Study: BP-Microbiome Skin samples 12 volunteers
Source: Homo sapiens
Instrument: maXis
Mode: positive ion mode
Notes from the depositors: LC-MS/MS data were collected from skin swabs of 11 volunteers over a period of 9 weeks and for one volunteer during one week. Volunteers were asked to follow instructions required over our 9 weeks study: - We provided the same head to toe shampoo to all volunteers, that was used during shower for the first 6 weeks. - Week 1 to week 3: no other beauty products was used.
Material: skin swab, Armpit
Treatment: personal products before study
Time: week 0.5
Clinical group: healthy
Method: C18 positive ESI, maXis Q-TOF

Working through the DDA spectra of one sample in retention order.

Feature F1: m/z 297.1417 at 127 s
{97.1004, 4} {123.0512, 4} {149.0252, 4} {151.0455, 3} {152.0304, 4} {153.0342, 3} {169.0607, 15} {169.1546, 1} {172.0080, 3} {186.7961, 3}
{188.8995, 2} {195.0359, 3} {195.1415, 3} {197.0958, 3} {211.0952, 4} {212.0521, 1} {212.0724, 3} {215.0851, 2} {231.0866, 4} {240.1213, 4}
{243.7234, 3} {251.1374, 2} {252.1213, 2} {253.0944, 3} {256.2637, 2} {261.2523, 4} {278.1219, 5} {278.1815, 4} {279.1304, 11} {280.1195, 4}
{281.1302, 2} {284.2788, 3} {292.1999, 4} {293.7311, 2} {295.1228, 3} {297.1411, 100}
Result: The ion is C12H22N2NaO5+. Class: Carboxylic acids and derivatives.

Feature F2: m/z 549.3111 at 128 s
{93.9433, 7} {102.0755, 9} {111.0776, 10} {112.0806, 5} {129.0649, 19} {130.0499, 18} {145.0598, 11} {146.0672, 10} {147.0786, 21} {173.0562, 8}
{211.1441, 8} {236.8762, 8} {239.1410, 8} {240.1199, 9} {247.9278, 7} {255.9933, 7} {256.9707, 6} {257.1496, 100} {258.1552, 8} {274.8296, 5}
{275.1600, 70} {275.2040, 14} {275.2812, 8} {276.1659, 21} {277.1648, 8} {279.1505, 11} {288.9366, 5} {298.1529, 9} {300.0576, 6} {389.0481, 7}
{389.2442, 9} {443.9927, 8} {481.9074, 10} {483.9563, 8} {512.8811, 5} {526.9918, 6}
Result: The ion is C24H45N4O10+.

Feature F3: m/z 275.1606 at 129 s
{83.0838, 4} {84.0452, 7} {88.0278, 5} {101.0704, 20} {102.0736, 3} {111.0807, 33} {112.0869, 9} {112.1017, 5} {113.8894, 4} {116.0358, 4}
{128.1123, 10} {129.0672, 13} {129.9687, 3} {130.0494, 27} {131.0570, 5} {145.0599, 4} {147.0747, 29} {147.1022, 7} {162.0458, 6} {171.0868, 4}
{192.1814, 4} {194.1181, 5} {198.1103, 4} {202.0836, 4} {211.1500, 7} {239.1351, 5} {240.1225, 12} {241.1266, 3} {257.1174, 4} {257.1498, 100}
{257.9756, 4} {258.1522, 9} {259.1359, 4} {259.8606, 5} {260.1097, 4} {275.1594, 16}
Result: The ion is C12H23N2O5+.

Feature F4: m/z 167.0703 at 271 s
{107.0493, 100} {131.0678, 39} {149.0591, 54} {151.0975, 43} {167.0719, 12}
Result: Likely formula C9H10O3 ([M+H]+, ion C9H11O3+).
Structure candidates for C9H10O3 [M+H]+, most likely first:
4-acetoxybenzyl alcohol, CC(=O)Oc1ccc(CO)cc1 (0.18)
3-(4-hydroxyphenyl)propionic acid, O=C(O)CCc1ccc(O)cc1 (0.11)
(4-oxocyclohepta-2,5-dien-1-yl) acetate, CC(=O)OC1C=CC(=O)C=CC1 (0.07)
not listed (0.64)

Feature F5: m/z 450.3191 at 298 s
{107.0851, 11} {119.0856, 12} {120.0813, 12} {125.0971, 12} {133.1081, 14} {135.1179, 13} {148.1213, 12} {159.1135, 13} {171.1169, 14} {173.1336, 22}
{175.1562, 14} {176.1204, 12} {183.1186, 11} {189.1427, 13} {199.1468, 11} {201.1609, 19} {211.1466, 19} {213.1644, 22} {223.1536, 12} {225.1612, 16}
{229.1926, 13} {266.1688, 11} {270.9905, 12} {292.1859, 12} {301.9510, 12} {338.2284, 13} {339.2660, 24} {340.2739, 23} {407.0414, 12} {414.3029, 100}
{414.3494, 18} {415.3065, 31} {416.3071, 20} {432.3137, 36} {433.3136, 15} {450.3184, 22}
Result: [M+H]+ of C26H43NO5: glycodeoxycholic acid, CC(CCC(=O)NCC(=O)O)C1CCC2C3CCC4CC(O)CCC4(C)C3CC(O)C12C, or an isomer much like it.
Structure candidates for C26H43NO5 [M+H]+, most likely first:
glycodeoxycholic acid, CC(CCC(=O)NCC(=O)O)C1CCC2C3CCC4CC(O)CCC4(C)C3CC(O)C12C (0.45)
Glycoursodeoxycholic acid, CC(CCC(=O)NCC(=O)O)C1CCC2C3C(O)CC4CC(O)CCC4(C)C3CCC12C (0.09)
CC(CCC(=O)NCC(=O)O)C1CCC2C3C(O)CC4CCCCC4(C)C3CC(O)C12C (in silico) (0.03)
not listed (0.43)

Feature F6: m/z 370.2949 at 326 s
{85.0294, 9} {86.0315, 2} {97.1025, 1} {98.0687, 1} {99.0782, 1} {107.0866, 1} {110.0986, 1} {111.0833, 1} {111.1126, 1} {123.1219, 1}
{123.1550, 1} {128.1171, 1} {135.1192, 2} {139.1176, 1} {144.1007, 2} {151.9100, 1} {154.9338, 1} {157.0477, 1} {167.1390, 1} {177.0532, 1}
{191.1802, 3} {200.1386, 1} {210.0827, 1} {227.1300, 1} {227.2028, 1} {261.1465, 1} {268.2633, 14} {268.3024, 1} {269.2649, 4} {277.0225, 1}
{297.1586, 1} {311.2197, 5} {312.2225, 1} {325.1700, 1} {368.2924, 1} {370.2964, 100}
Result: Fragments are those of a acylcarnitine. Mass fits CAR 14:1, C21H39NO4, as [M+H]+.
